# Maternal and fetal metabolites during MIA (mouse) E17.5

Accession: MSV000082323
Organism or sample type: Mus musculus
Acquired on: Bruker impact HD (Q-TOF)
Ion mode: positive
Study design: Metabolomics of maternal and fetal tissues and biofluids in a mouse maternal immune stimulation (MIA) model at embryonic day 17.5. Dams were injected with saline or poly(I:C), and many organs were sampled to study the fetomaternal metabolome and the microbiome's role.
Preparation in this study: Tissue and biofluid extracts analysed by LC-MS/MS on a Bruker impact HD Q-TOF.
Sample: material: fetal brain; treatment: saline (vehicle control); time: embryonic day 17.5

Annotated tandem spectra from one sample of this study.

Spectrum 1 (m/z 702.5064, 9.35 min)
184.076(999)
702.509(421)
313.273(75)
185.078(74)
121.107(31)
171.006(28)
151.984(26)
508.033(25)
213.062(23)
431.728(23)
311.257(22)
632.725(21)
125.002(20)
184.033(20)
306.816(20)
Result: Lipid: PC 30:2 (C38H72NO8P, [M+H]+).

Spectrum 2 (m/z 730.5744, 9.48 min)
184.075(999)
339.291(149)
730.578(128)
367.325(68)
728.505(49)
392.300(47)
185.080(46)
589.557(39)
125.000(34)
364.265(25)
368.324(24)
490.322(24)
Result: The ion is C41H81NO7P+. Class: Glycerophospholipids. Confidence 0.91.
Assigned peaks: m/z 184.075 C5H15NO4P+; m/z 339.291 C21H39O3+; m/z 367.325 C23H43O3+; m/z 392.300 C27H38NO+; m/z 730.578 precursor

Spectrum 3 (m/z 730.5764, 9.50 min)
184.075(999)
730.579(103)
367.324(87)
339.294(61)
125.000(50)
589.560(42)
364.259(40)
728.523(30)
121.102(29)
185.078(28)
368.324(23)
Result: The ion is C41H81NO7P+. Class: Glycerophospholipids. Confidence 0.91.
Assigned peaks: m/z 125.000 C2H6O4P+; m/z 184.075 C5H15NO4P+; m/z 339.294 C21H39O3+; m/z 367.324 C23H43O3+; m/z 589.560 C39H73O3+; m/z 730.579 precursor

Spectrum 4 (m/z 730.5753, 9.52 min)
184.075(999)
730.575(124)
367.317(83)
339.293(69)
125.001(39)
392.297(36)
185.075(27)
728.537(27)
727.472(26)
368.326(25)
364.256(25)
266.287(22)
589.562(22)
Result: The ion is C41H81NO7P+. Class: Glycerophospholipids. Confidence 0.91.
Assigned peaks: m/z 184.075 C5H15NO4P+; m/z 339.293 C21H39O3+; m/z 730.575 precursor

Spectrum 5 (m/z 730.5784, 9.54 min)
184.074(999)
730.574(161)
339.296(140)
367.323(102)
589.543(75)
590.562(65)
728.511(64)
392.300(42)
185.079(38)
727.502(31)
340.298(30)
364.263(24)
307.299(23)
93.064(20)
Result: The ion is C41H81NO7P+. Class: Glycerophospholipids. Confidence 0.91.
Assigned peaks: m/z 184.074 C5H15NO4P+; m/z 367.323 C23H43O3+; m/z 392.300 C27H38NO+; m/z 730.574 precursor

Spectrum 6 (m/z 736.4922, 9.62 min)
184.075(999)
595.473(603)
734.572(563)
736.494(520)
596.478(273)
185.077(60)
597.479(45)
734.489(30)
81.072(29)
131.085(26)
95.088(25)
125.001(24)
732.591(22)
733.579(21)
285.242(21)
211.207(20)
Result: The ion is C41H71NO8P+. Class: Glycerophospholipids. Confidence 1.00.
Assigned peaks: m/z 184.075 C5H15NO4P+; m/z 736.494 precursor

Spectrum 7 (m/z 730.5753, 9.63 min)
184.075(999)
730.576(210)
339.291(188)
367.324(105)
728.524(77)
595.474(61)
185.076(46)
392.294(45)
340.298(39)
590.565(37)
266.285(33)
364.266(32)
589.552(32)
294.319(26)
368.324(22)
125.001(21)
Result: The ion is C41H81NO7P+. Class: Glycerophospholipids. Confidence 0.91.
Assigned peaks: m/z 339.291 C21H39O3+; m/z 367.324 C23H43O3+; m/z 392.294 C20H43NO4P+; m/z 595.474 C32H68O7P+; m/z 730.576 precursor

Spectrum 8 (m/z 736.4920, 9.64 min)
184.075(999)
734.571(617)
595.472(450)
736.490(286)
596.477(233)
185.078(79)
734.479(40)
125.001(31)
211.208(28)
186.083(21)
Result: The ion is C41H71NO8P+. Confidence 1.00.
Assigned peaks: m/z 184.075 C5H15NO4P+; m/z 736.490 precursor

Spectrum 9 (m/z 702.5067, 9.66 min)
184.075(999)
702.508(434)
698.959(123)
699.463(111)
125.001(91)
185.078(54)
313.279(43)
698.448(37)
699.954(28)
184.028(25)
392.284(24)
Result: [M+H]+ of PC 30:2, C38H72NO8P (rule-based lipid annotation). Only the total of carbons and double bonds is known.
Assigned peaks: m/z 125.001 C2H6O4P+; m/z 184.075 C5H15NO4P+; m/z 313.279 C19H37O3+; m/z 702.508 precursor

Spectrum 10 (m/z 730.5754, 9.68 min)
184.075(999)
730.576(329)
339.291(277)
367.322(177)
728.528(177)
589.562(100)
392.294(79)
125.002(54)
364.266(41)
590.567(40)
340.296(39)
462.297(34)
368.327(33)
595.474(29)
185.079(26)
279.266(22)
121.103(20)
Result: The ion is C41H81NO7P+. Class: Glycerophospholipids. Confidence 0.91.
Assigned peaks: m/z 125.002 C2H6O4P+; m/z 184.075 C5H15NO4P+; m/z 339.291 C21H39O3+; m/z 367.322 C23H43O3+; m/z 392.294 C20H43NO4P+; m/z 589.562 C39H73O3+; m/z 730.576 precursor

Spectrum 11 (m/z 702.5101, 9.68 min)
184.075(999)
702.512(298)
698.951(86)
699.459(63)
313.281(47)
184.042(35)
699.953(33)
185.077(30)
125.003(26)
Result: phosphatidylcholine; PC 30:2; C38H72NO8P; [M+H]+. Sum composition; the individual chains are not resolved.
Assigned peaks: m/z 184.075 C5H15NO4P+; m/z 702.512 precursor

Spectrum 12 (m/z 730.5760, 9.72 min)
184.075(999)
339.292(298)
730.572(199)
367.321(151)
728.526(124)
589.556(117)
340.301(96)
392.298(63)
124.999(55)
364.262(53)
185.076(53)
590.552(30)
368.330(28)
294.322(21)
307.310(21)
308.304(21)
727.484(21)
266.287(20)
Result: The ion is C41H81NO7P+. Class: Glycerophospholipids. Confidence 0.91.
Assigned peaks: m/z 184.075 C5H15NO4P+; m/z 339.292 C21H39O3+; m/z 340.301 C24H38N+; m/z 364.262 C18H39NO4P+; m/z 367.321 C23H43O3+

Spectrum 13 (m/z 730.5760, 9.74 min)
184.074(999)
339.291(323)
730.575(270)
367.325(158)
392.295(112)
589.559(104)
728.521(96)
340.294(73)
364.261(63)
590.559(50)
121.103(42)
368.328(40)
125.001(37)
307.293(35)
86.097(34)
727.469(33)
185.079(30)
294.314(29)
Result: The ion is C41H81NO7P+. Class: Glycerophospholipids. Confidence 0.91.
Assigned peaks: m/z 121.103 C9H13+; m/z 184.074 C5H15NO4P+; m/z 339.291 C21H39O3+; m/z 364.261 C18H39NO4P+; m/z 367.325 C23H43O3+; m/z 589.559 C39H73O3+; m/z 590.559 C38H72NO3+; m/z 730.575 precursor

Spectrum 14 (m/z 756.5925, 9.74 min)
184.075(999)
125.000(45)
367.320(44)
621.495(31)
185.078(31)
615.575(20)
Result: The ion is C43H83NO7P+. Confidence 0.99.
Assigned peaks: m/z 125.000 C2H6O4P+; m/z 184.075 C5H15NO4P+; m/z 367.320 C23H43O3+

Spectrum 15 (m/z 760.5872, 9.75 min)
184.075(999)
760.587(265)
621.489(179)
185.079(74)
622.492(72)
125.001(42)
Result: [M+H]+ of PC 34:1, C42H82NO8P (rule-based lipid annotation). Sum composition; the individual chains are not resolved.
Assigned peaks: m/z 125.001 C2H6O4P+; m/z 184.075 C5H15NO4P+; m/z 621.489 C34H70O7P+; m/z 760.587 precursor

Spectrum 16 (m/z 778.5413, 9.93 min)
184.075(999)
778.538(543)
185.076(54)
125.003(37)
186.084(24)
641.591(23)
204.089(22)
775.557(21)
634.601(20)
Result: Fragments are those of a phosphatidylcholine. Mass fits PC 36:6, C44H76NO8P, as [M+H]+.
Assigned peaks: m/z 184.075 C5H15NO4P+; m/z 778.538 precursor

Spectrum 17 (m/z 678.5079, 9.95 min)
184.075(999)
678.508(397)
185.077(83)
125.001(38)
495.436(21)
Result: Fragments are those of a phosphatidylcholine. Mass fits PC 28:0, C36H72NO8P, as [M+H]+.
Assigned peaks: m/z 184.075 C5H15NO4P+; m/z 678.508 precursor

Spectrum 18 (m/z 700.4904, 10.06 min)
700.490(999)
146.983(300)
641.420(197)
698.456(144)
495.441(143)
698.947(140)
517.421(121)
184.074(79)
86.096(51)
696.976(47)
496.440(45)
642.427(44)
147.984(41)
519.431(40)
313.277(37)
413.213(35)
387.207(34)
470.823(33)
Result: Lipid PC 28:0 (C36H72NO8P, [M+Na]+); chains and positions are not fixed. Confidence 0.94.
Assigned peaks: m/z 86.096 C5H12N+; m/z 146.983 C2H5NaO4P+; m/z 313.277 C19H37O3+; m/z 413.213 C19H35NaO6P+; m/z 641.420 C33H63NaO8P+ (loss of C3H9N); m/z 700.490 precursor

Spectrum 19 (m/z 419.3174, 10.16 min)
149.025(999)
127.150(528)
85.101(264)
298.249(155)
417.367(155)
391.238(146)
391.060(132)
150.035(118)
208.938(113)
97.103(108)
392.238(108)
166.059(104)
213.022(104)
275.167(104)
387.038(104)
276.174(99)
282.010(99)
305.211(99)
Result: The ion is C26H43O4+. Class: Benzene and substituted derivatives. Confidence 0.97.
Assigned peaks: m/z 85.101 C6H13+; m/z 97.103 C7H13+; m/z 127.150 C9H19+; m/z 149.025 C8H5O3+; m/z 275.167 C17H23O3+; m/z 305.211 C19H29O3+
Possible structures for C26H42O4 [M+H]+ (probability): Diisononyl phthalate, CC(C)CCCCCCOC(=O)c1ccccc1C(=O)OCCCCCCC(C)C (0.11); bis(4,6-dimethylheptyl) benzene-1,2-dicarboxylate, CC(C)CC(C)CCCOC(=O)c1ccccc1C(=O)OCCCC(C)CC(C)C (0.04); Octyl decyl phthalate, CCCCCCCCCCOC(=O)c1ccccc1C(=O)OCCCCCCCC (0.03); none of these (0.82)

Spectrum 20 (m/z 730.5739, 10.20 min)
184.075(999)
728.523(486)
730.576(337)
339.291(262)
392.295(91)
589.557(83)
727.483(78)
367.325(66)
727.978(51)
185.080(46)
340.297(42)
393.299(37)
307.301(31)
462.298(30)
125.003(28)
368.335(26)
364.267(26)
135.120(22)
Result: The ion is C41H81NO7P+. Confidence 1.00.
Assigned peaks: m/z 184.075 C5H15NO4P+; m/z 339.291 C21H39O3+; m/z 367.325 C23H43O3+; m/z 589.557 C39H73O3+; m/z 730.576 precursor

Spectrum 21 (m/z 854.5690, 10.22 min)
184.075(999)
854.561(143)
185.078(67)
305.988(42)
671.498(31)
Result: [M+H]+ of PC 42:10, C50H80NO8P (rule-based lipid annotation).
Assigned peaks: m/z 184.075 C5H15NO4P+

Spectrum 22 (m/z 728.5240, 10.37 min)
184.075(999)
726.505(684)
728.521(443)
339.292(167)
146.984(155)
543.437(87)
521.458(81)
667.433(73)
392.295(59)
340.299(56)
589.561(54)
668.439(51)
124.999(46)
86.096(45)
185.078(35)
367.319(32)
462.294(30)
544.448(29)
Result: Unassigned.

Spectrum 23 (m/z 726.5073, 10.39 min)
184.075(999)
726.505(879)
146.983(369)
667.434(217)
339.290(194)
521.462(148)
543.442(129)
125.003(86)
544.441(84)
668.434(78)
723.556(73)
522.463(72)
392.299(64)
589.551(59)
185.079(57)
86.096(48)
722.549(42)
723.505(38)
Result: The ion is C38H74NNaO8P+. Class: Glycerophospholipids. Confidence 0.93.
Assigned peaks: m/z 86.096 C5H12N+; m/z 146.983 C2H5NaO4P+; m/z 544.441 C32H59NNaO4+; m/z 667.434 C35H65NaO8P+ (loss of C3H9N); m/z 726.505 precursor

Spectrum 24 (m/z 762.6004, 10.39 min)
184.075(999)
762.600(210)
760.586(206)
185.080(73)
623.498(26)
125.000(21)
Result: PC 34:0, C42H84NO8P, [M+H]+; phosphatidylcholine by its class-specific fragments. Only the total of carbons and double bonds is known.
Assigned peaks: m/z 184.075 C5H15NO4P+; m/z 762.600 precursor

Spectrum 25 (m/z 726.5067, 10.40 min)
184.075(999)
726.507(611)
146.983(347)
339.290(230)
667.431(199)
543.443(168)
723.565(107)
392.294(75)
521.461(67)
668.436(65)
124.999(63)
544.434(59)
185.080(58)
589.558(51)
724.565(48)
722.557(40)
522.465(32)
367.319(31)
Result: The ion is C38H74NNaO8P+. Class: Glycerophospholipids. Confidence 0.93.
Assigned peaks: m/z 146.983 C2H5NaO4P+; m/z 589.558 C37H74NaO3+; m/z 667.431 C35H65NaO8P+ (loss of C3H9N); m/z 726.507 precursor

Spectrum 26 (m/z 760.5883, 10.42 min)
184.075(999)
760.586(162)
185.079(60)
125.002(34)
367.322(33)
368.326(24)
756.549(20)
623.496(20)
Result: Fragments are those of a phosphatidylcholine. Mass fits PC 34:1, C42H82NO8P, as [M+H]+. Only the total of carbons and double bonds is known.
Assigned peaks: m/z 184.075 C5H15NO4P+; m/z 760.586 precursor

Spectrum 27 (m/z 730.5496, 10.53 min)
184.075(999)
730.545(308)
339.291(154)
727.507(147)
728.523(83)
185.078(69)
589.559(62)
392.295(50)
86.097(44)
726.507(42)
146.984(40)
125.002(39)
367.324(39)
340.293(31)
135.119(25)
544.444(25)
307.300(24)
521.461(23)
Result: C40H77NO8P+; most likely C40H76NO8P as [M+H]+. No structure assigned. Confidence 0.93.
Assigned peaks: m/z 86.097 C5H12N+; m/z 184.075 C5H15NO4P+; m/z 339.291 C21H39O3+; m/z 589.559 C39H73O3+; m/z 730.545 precursor

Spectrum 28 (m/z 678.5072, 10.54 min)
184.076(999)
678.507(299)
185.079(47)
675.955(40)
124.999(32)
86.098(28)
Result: Fragments are those of a phosphatidylcholine. Mass fits PC 28:0, C36H72NO8P, as [M+H]+. Sum composition; the individual chains are not resolved.

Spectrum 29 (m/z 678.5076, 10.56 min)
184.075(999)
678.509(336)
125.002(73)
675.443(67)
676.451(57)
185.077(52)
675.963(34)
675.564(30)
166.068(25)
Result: PC 28:0, C36H72NO8P, [M+H]+; phosphatidylcholine by its class-specific fragments. Sum composition; the individual chains are not resolved.
Assigned peaks: m/z 125.002 C2H6O4P+; m/z 184.075 C5H15NO4P+; m/z 678.509 precursor
